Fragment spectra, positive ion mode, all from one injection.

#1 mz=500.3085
86.0957: 6 <C5H12N+>
157.1337: 34 <C8H17N2O+>
158.1373: 5
171.1128: 6 <C8H15N2O2+>
181.0979: 3
185.1293: 21 <C9H17N2O2+>
199.1084: 6 <C9H15N2O3+>
215.1397: 100 <C10H19N2O3+>
216.1421: 13
286.1757: 5 <C13H24N3O4+>
316.1867: 13 <C14H26N3O5+>
-> C23H42N5O7+; most likely C23H41N5O7 as [M+H]+. No structure assigned. (p = 1.00). Observed at 226 s.
Ranked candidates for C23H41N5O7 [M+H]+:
CCC(C)C(NC(=O)C(C)N)C(=O)NC(C(=O)N1CCCC1C(=O)NC(C(=O)O)C(C)C)C(C)O (in silico) (5%)
CC(C)CC(NC(=O)C(C)N)C(=O)NC(C(=O)N1CCCC1C(=O)NC(C(=O)O)C(C)C)C(C)O (in silico) (5%)
CCC(C)C(N)C(=O)NC(C)C(=O)NC(C(=O)N1CCCC1C(=O)NC(C(=O)O)C(C)C)C(C)O (in silico) (4%)
not listed (86%)

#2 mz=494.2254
120.0807: 16 <C8H10N+>
127.0864: 24 <C6H11N2O+>
141.1026: 28 <C7H13N2O+>
166.0866: 26 <C9H12NO2+>
169.0975: 46 <C8H13N2O2+>
169.1331: 13 <C9H17N2O+>
186.1244: 100 <C8H16N3O2+>
187.1076: 21 <C8H15N2O3+>
187.1264: 19
197.1295: 11
214.1202: 9
270.1080: 10 <C11H16N3O5+>
281.1133: 11 <C13H17N2O5+>
295.0917: 9 <C13H15N2O6+>
-> C22H32N5O8+; most likely C22H31N5O8 as [M+H]+. No structure assigned. (p = 0.94). Observed at 231 s.
Ranked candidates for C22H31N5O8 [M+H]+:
CC(C)C(NC(=O)C(N)CC(N)=O)C(=O)NC(CC(=O)O)C(=O)NC(Cc1ccccc1)C(=O)O (in silico) (17%)
not listed (83%)

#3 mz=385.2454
84.0793: 4
86.0957: 18 <C5H12N+>
110.0709: 4
116.0697: 5 <C5H10NO2+>
129.1023: 43 <C6H13N2O+>
143.1183: 13 <C7H15N2O+>
157.0967: 5 <C7H13N2O2+>
171.1131: 7 <C8H15N2O2+>
215.1389: 11 <C10H19N2O3+>
229.1550: 100 <C11H21N2O3+>
230.1596: 8
231.1677: 4
235.1204: 4
-> C18H33N4O5+; most likely C18H32N4O5 as [M+H]+. No structure assigned. (p = 0.95). Observed at 232 s.
Ranked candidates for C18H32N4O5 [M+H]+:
CCC(C)C(NC(=O)C1CCCN1C(=O)C(NC(=O)CN)C(C)C)C(=O)O (in silico) (12%)
CC(C)CC(NC(=O)C1CCCN1C(=O)C(NC(=O)CN)C(C)C)C(=O)O (in silico) (5%)
not listed (83%)

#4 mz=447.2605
86.0954: 10 <C5H12N+>
110.0723: 4
120.0807: 40 <C8H10N+>
121.0843: 4
136.0755: 14 <C8H10NO+>
159.0907: 4
187.1086: 100 <C8H15N2O3+>
188.1122: 8
229.1570: 4
233.1665: 12
-> C23H35N4O5+; most likely C23H34N4O5 as [M+H]+. No structure assigned. (p = 0.96). Observed at 234 s.
Ranked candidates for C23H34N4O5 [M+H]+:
CCC(C)C(NC(=O)C(N)Cc1ccccc1)C(=O)N1CCCC1C(=O)NC(C)C(=O)O (in silico) (7%)
CC(C)CC(NC(=O)C(N)Cc1ccccc1)C(=O)N1CCCC1C(=O)NC(C)C(=O)O (in silico) (4%)
not listed (89%)

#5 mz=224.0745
91.0535: 35 <C7H7+>
92.0568: 5
93.0713: 6
103.0540: 16 <C8H7+>
110.0711: 7
119.0749: 11
120.0809: 39 <C8H10N+>
131.0742: 6
135.0266: 100 <C8H7S+ (C3H7NO2 lost)>
136.0290: 8
137.0263: 6
-> C11H14NO2S+; most likely C11H13NO2S as [M+H]+. No structure assigned. (p = 0.98). Observed at 237 s.
Ranked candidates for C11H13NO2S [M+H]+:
2-benzyl-1,3-thiazolidine-4-carboxylic acid, O=C(O)C1CSC(Cc2ccccc2)N1 (48%)
O=C(O)C(CS)N=CCc1ccccc1 (in silico) (4%)
not listed (48%)

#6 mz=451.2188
86.0959: 14 <C5H12N+>
104.0536: 10
120.0804: 100 <C8H10N+>
132.1022: 9 <C6H14NO2+>
136.0755: 11 <C8H10NO+>
173.0537: 11
173.1295: 28
177.1052: 13
187.1471: 10 <C14H19+>
201.1232: 12 <C9H17N2O3+>
205.0964: 14 <C11H13N2O2+>
215.1393: 8 <C10H19N2O3+>
247.1258: 12
320.1234: 12 <C15H18N3O5+>
-> C21H31N4O7+; most likely C21H30N4O7 as [M+H]+. No structure assigned. (p = 0.94). Observed at 238 s.
Ranked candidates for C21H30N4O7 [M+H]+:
CC(C)CC(NC(=O)C(CC(=O)O)NC(=O)CNC(=O)C(N)Cc1ccccc1)C(=O)O (in silico) (7%)
CCC(C)C(NC(=O)C(CC(=O)O)NC(=O)CNC(=O)C(N)Cc1ccccc1)C(=O)O (in silico) (3%)
not listed (90%)

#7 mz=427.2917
86.0959: 14 <C5H12N+>
116.0708: 7 <C5H10NO2+>
120.0790: 7
159.0925: 6 <C10H11N2+>
169.1336: 25 <C9H17N2O+>
171.1499: 6 <C9H19N2O+>
173.1284: 5 <C8H17N2O2+>
185.1649: 11 <C10H21N2O+>
197.1282: 11 <C10H17N2O2+>
199.1796: 6 <C11H23N2O+>
215.1398: 100 <C10H19N2O3+>
216.1429: 5
229.1556: 31 <C11H21N2O3+>
230.1618: 6
-> C21H39N4O5+; most likely C21H38N4O5 as [M+H]+. No structure assigned. (p = 0.92). Observed at 239 s.
Ranked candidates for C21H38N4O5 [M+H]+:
CC(C)CC(NC(=O)C(N)C(C)C)C(=O)N1CCCC1C(=O)NC(C(=O)O)C(C)C (7%)
CCC(C)C(NC(=O)C(N)C(C)C)C(=O)N1CCCC1C(=O)NC(C(=O)O)C(C)C (in silico) (3%)
CC(C)CC(N)C(=O)NC(C(=O)N1CCCC1C(=O)NC(C(=O)O)C(C)C)C(C)C (in silico) (3%)
not listed (87%)

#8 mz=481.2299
86.0961: 17 <C5H12N+>
120.0804: 17 <C8H10N+>
128.1063: 6 <C7H14NO+>
166.0868: 30 <C9H12NO2+>
173.1290: 100 <C8H17N2O2+>
174.1313: 9
175.0873: 5 <C10H11N2O+>
187.1443: 6 <C9H19N2O2+>
200.0713: 7 <C12H10NO2+>
201.1245: 18
221.0920: 8 <C11H13N2O3+>
235.1105: 14
246.0755: 8 <C13H12NO4+>
281.1134: 17 <C13H17N2O5+>
-> C22H33N4O8+; most likely C22H32N4O8 as [M+H]+. No structure assigned. (p = 0.98). Observed at 244 s.
Ranked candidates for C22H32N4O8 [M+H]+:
CC(C)CC(NC(=O)C(N)CO)C(=O)NC(CC(=O)O)C(=O)NC(Cc1ccccc1)C(=O)O (in silico) (15%)
CCC(C)C(NC(=O)C(N)CO)C(=O)NC(CC(=O)O)C(=O)NC(Cc1ccccc1)C(=O)O (in silico) (5%)
not listed (80%)

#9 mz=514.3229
86.0963: 17 <C5H12N+>
110.0718: 4 <C5H8N3+>
120.0800: 6 <C8H10N+>
145.0979: 5 <C6H13N2O2+>
155.0826: 7
157.1325: 5
173.0933: 11
183.1464: 5
199.1807: 5 <C11H23N2O+>
213.1587: 5 <C11H21N2O2+>
215.1380: 5 <C10H19N2O3+>
229.1551: 100 <C11H21N2O3+>
230.1582: 13
268.1666: 7
-> C24H44N5O7+; most likely C24H43N5O7 as [M+H]+. No structure assigned. (p = 0.92). Observed at 250 s.

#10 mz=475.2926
86.0965: 41 <C5H12N+>
120.0801: 28 <C8H10N+>
170.0617: 7
183.1519: 11
199.1798: 29 <C11H23N2O+>
200.1417: 7
201.1251: 14 <C12H15N3+•>
215.1383: 12 <C10H19N2O3+>
217.1342: 8 <C13H17N2O+>
219.1495: 11 <C13H19N2O+>
229.1558: 100 <C11H21N2O3+>
230.1580: 15
247.1277: 10 <C10H19N2O5+>
263.1390: 12 <C14H19N2O3+>
-> C25H39N4O5+; most likely C25H38N4O5 as [M+H]+. No structure assigned. (p = 0.92). Observed at 254 s.

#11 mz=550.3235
86.0959: 27 <C5H12N+>
120.0805: 54 <C8H10N+>
121.0844: 8
159.0920: 12 <C10H11N2+>
185.1642: 8 <C10H21N2O+>
187.1441: 100 <C9H19N2O2+>
188.1469: 12
189.1240: 22 <C8H17N2O3+>
215.1400: 67 <C10H19N2O3+>
233.1647: 42 <C14H21N2O+>
234.1685: 13
261.1617: 25
336.1934: 12
362.2083: 23 <C19H28N3O4+>
-> C27H44N5O7+; most likely C27H43N5O7 as [M+H]+. No structure assigned. (p = 0.98). Observed at 254 s.

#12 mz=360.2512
84.0439: 4
86.0957: 21 <C5H12N+>
101.0703: 10 <C4H9N2O+>
136.0757: 4 <C8H10NO+>
142.1228: 14 <C8H16NO+>
143.1188: 9 <C7H15N2O+>
146.1177: 14 <C7H16NO2+>
169.1339: 3
187.1438: 100 <C9H19N2O2+>
188.1482: 10
259.2039: 3
-> C17H34N3O5+; most likely C17H33N3O5 as [M+H]+. No structure assigned. (p = 0.98). Observed at 261 s.

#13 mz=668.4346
157.1343: 19 <C8H17N2O+>
169.1337: 73 <C9H17N2O+>
175.1089: 11
185.1287: 38 <C9H17N2O2+>
197.1293: 100 <C10H17N2O2+>
198.1337: 11
211.1448: 14 <C11H19N2O2+>
215.1396: 10 <C10H19N2O3+>
296.1978: 36 <C15H26N3O3+>
298.2107: 13 <C13H26N6O2+•>
371.2299: 88 <C17H31N4O5+>
372.2314: 25
395.2671: 14
484.3111: 12
-> C32H58N7O8+; most likely C32H57N7O8 as [M+H]+. No structure assigned. (p = 0.98). Observed at 262 s.

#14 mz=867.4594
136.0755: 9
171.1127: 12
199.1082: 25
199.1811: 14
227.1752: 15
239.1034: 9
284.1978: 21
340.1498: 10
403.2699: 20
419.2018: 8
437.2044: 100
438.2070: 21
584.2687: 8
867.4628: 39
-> Unknown. Observed at 269 s.

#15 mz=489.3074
86.0963: 46 <C5H12N+>
116.0704: 59 <C5H10NO2+>
120.0809: 100 <C8H10N+>
130.0655: 16 <C9H8N+>
159.0924: 28 <C10H11N2+>
170.0601: 33 <C11H8NO+>
188.0705: 11 <C11H10NO2+>
199.1805: 94 <C11H23N2O+>
200.1816: 11
227.1770: 45
228.1794: 10
233.1649: 23 <C14H21N2O+>
263.1400: 61 <C14H19N2O3+>
302.1492: 63 <C16H20N3O3+>
-> C26H41N4O5+; most likely C26H40N4O5 as [M+H]+. No structure assigned. (p = 0.98). Observed at 271 s.
Ranked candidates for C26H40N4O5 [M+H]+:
CCC(C)C(NC(=O)C(N)CC(C)C)C(=O)NC(Cc1ccccc1)C(=O)N1CCCC1C(=O)O (in silico) (7%)
CC(C)CC(N)C(=O)NC(CC(C)C)C(=O)NC(Cc1ccccc1)C(=O)N1CCCC1C(=O)O (in silico) (7%)
not listed (86%)

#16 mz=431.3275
79.0523: 7
84.0801: 73 <C5H10N+>
85.0833: 7
93.0697: 14 <C7H9+>
95.0848: 7 <C7H11+>
107.0835: 8
129.1015: 43 <C6H13N2O+>
130.0868: 100 <C6H12NO2+>
131.0866: 20
145.1006: 9 <C11H13+>
147.1130: 46 <C6H15N2O2+>
159.1168: 9 <C12H15+>
201.1646: 7 <C15H21+>
431.3281: 33 <C26H43N2O3+ (precursor)>
-> C26H42N2O3, seen as [M+H]+: FA 20:5 amide of lysine. Observed at 344 s.

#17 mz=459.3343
91.0531: 4
95.0863: 3 <C7H11+>
112.0872: 10 <C5H10N3+>
115.0887: 4
116.0704: 17 <C5H10NO2+>
119.0859: 5 <C9H11+>
130.0987: 6
131.0854: 5 <C10H11+>
145.1015: 3 <C11H13+>
158.0927: 32 <C6H12N3O2+>
175.1192: 33 <C6H15N4O2+>
400.2843: 11 <C25H38NO3+ (CH5N3 lost)>
442.3096: 5
459.3340: 100 <C26H43N4O3+ (precursor)>
-> C26H43N4O3+; most likely C26H42N4O3 as [M+H]+. No structure assigned. (p = 0.99). Observed at 348 s.

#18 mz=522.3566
86.0953: 5
104.1066: 22 <C5H14NO+>
125.0002: 4
184.0740: 100 <C5H15NO4P+>
185.0764: 6
339.2908: 10 <C21H39O3+>
433.2331: 3
460.2527: 4
504.3434: 4 <C26H51NO6P+ (H2O lost)>
522.3542: 15 <C26H53NO7P+ (precursor)>
-> Ion formula C26H53NO7P+; adduct and structure open. (p = 1.00). Observed at 403 s.

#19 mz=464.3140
155.0113: 6
292.3012: 100 <C20H38N+>
293.3039: 28
310.3120: 28 <C20H40NO+>
311.3161: 5
390.2771: 6 <C20H41NO4P+ (C3H6O2 lost)>
446.3035: 7 <C23H45NO5P+ (H2O lost)>
464.3138: 14 <C23H47NO6P+ (precursor)>
-> [M+H]+ of LPE O-18:2, C23H46NO6P; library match, given at the level the spectrum supports. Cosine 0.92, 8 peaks. Observed at 421 s.

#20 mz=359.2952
81.0692: 49 <C6H9+>
93.0700: 31 <C7H9+>
95.0850: 56 <C7H11+>
107.0849: 56 <C8H11+>
109.1014: 71 <C8H13+>
121.1013: 80 <C9H13+>
135.1163: 100 <C10H15+>
147.1159: 32 <C11H15+>
149.1326: 97 <C11H17+>
151.1116: 26 <C10H15O+>
163.1482: 61 <C12H19+>
177.1646: 31 <C13H21+>
249.1853: 31 <C16H25O2+>
359.2942: 46 <C24H39O2+ (precursor)>
-> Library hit: Lithocholic acid; C24H40O3; [M+H-H2O]+; CC(CCC(=O)O)C1CCC2C3CCC4CC(O)CCC4(C)C3CCC12C. Observed at 434 s.

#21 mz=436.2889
91.0544: 16 <C7H7+>
104.0526: 81 <C4H10NS+>
105.0699: 25 <C8H9+>
119.0849: 42 <C9H11+>
131.0849: 20 <C10H11+>
133.0319: 100 <C5H9O2S+>
133.1010: 33 <C10H13+>
147.1167: 17 <C11H15+>
150.0582: 93 <C5H12NO2S+>
155.0101: 17
171.1180: 16
203.1784: 30 <C15H23+>
287.2379: 16 <C20H31O+>
388.2852: 26 <C24H38NO3+ (CH4S lost)>
-> C25H42NO3S+; most likely C25H41NO3S as [M+H]+. No structure assigned. (p = 0.98). Observed at 467 s.

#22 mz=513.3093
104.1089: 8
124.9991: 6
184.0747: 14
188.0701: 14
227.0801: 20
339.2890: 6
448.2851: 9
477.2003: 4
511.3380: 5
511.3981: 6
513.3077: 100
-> Unknown. Observed at 469 s.

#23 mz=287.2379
91.0531: 17
105.0697: 100 <C8H9+>
117.0693: 46 <C9H9+>
129.0699: 32 <C10H9+>
131.0853: 98 <C10H11+>
133.1013: 13 <C10H13+>
143.0861: 19 <C11H11+>
145.1012: 23 <C11H13+>
157.1009: 37 <C12H13+>
161.0949: 13
171.1173: 20 <C13H15+>
173.1326: 12 <C13H17+>
269.2290: 21
287.2386: 38 <C20H31O+ (precursor)>
-> Ion formula C20H31O+; adduct and structure open. (p = 1.00). Observed at 481 s.

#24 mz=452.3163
91.0538: 6 <C7H7+>
105.0688: 7
119.0852: 8 <C9H11+>
120.0806: 100 <C8H10N+>
121.0837: 11
131.0853: 5 <C10H11+>
133.1012: 9 <C10H13+>
147.1166: 6 <C11H15+>
149.0596: 5 <C9H9O2+>
166.0865: 41 <C9H12NO2+>
171.1163: 6 <C13H15+>
203.1797: 6 <C15H23+>
269.2276: 5 <C20H29+>
287.2381: 5 <C20H31O+>
-> FA 20:4 amide of phenylalanine, C29H41NO3, [M+H]+ (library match). Observed at 481 s.

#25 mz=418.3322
86.0960: 97 <C5H12N+>
91.0537: 33 <C7H7+>
105.0694: 33 <C8H9+>
119.0851: 35 <C9H11+>
131.0856: 31 <C10H11+>
132.1018: 100 <C6H14NO2+>
133.1014: 52 <C10H13+>
145.1017: 24 <C11H13+>
147.1169: 24 <C11H15+>
157.1015: 24 <C12H13+>
171.1174: 29 <C13H15+>
203.1795: 32 <C15H23+>
269.2278: 22 <C20H29+>
287.2372: 21 <C20H31O+>
-> C26H44NO3+; most likely C26H43NO3 as [M+H]+. No structure assigned. Class: Carboxylic acids and derivatives. (p = 0.94). Observed at 482 s.

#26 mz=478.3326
103.0529: 4
105.0694: 4 <C8H9+>
119.0849: 3 <C9H11+>
120.0808: 100 <C8H10N+>
121.0835: 11
131.0491: 3 <C9H7O+>
131.0854: 6 <C10H11+>
145.1010: 6 <C11H13+>
149.0609: 4
159.1176: 4 <C12H15+>
166.0869: 32 <C9H12NO2+>
167.0899: 4
173.1335: 4
313.2519: 4 <C22H33O+>
-> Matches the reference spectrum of FA 22:5 amide of phenylalanine: C31H43NO3, ion [M+H]+. Observed at 486 s.

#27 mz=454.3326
119.0845: 7 <C9H11+>
120.0805: 100 <C8H10N+>
121.0822: 9
131.0879: 5
166.0861: 30 <C9H12NO2+>
167.0919: 6
184.8898: 6
187.1476: 7 <C14H19+>
203.1785: 5 <C15H23+>
385.1843: 4
435.2285: 13
454.3286: 8 <C29H44NO3+ (precursor)>
-> C29H44NO3+; most likely C29H43NO3 as [M+H]+. No structure assigned. (p = 0.96). Observed at 495 s.

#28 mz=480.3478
103.0539: 5 <C8H7+>
119.0848: 4 <C9H11+>
120.0807: 100 <C8H10N+>
121.0837: 11
124.9370: 5
131.0493: 4
131.0844: 4
133.1004: 4
135.1167: 4
149.0591: 5 <C9H9O2+>
166.0863: 43 <C9H12NO2+>
167.0877: 4
315.2693: 5 <C22H35O+>
465.2344: 16
-> C31H46NO3+; most likely C31H45NO3 as [M+H]+. No structure assigned. (p = 0.98). Observed at 506 s.

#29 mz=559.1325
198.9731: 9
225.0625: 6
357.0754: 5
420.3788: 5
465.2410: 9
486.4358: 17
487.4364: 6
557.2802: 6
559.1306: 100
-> No confident match or formula. Observed at 513 s.

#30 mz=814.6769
184.0741: 20
252.2694: 20 <C17H34N+>
264.2697: 100 <C18H34N+>
265.2722: 18
282.2802: 12 <C18H36NO+>
604.6025: 10 <C40H78NO2+>
605.6074: 5
616.6047: 39 <C41H78NO2+>
617.6063: 17
618.6137: 8
634.6147: 21 <C41H80NO3+>
635.6179: 10
796.6640: 12 <C47H90NO8+ (H2O lost)>
797.6739: 8
-> C47H92NO9+; most likely C47H91NO9 as [M+H]+. No structure assigned. Class: Sphingolipids. (p = 0.99). Observed at 568 s.

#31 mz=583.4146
105.0697: 30 <C8H9+>
119.0852: 25 <C9H11+>
121.1011: 41 <C9H13+>
133.1014: 27 <C10H13+>
145.1008: 52 <C11H13+>
147.1170: 43 <C11H15+>
157.1010: 40 <C12H13+>
159.1176: 26 <C12H15+>
165.0911: 36 <C10H13O2+>
171.1164: 30 <C13H15+>
221.1537: 44 <C14H21O2+>
491.3521: 100 <C33H47O3+ (C7H8 lost)>
492.3559: 31
583.4146: 55 <C40H55O3+ (precursor)>
-> C40H55O3+; most likely C40H54O3 as [M+H]+. No structure assigned. (p = 0.93). Observed at 574 s.
Ranked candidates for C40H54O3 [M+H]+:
Cyclodiadinoxanthin, CC(C#CC1=C(C)CC(O)CC1(C)C)=CC=CC(C)=CC=CC=C(C)C=CC=C(C)C=CC12OC(CC1(C)C)CC2(C)O (14%)
7,8-Didehydrodeepoxysalmoxanthin/ Gobiusxanthin, CC(C#CC1=C(C)CC(O)CC1(C)C)=CC=CC(C)=CC=CC=C(C)C=CC=C(C)C=CC1(O)C(C)=CC(O)CC1(C)C (10%)
fritschiellaxanthin, CC(C=CC=C(C)C=CC1=C(C)C(=O)C(O)CC1(C)C)=CC=CC=C(C)C=CC=C(C)C=CC1C(C)=CC(O)CC1(C)C (6%)
not listed (70%)

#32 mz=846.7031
264.2684: 11 <C18H34N+>
282.2801: 50 <C18H36NO+>
300.2906: 17 <C18H38NO2+>
308.2962: 15 <C20H38NO+>
384.3878: 11
648.6288: 13 <C42H82NO3+>
664.6215: 31 <C42H82NO4+>
665.6308: 14
666.6386: 100 <C42H84NO4+>
667.6426: 36
668.6507: 12
682.6287: 11 <C46H82O3+•>
684.6498: 47 <C42H86NO5+>
685.6536: 27
-> C48H96NO10+; most likely C48H95NO10 as [M+H]+. No structure assigned. (p = 0.96). Observed at 579 s.

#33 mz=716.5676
184.0741: 11
190.9032: 6
252.2712: 20
253.2758: 8
264.2692: 100 <C18H34N+>
265.2755: 18
282.2783: 19 <C18H36NO+>
506.4946: 6 <C33H64NO2+>
518.4955: 28 <C34H64NO2+>
519.4954: 12
520.5079: 11 <C34H66NO2+>
536.5084: 15
537.5082: 10
698.5542: 7 <C40H76NO8+ (H2O lost)>
-> C40H78NO9+; most likely C40H77NO9 as [M+H]+. No structure assigned. (p = 0.99). Observed at 580 s.

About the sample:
Organism or sample type: Kyphosus vaigiensis
Acquired on: maXis
Preparation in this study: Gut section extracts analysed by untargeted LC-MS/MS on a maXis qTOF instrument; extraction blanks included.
Setting: farmed
Material: gut (foregut or midgut)
Treatment: Gracilaria diet
Dataset: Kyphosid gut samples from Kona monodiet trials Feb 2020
Keywords: fish, seaweed, digestion, metabolomics
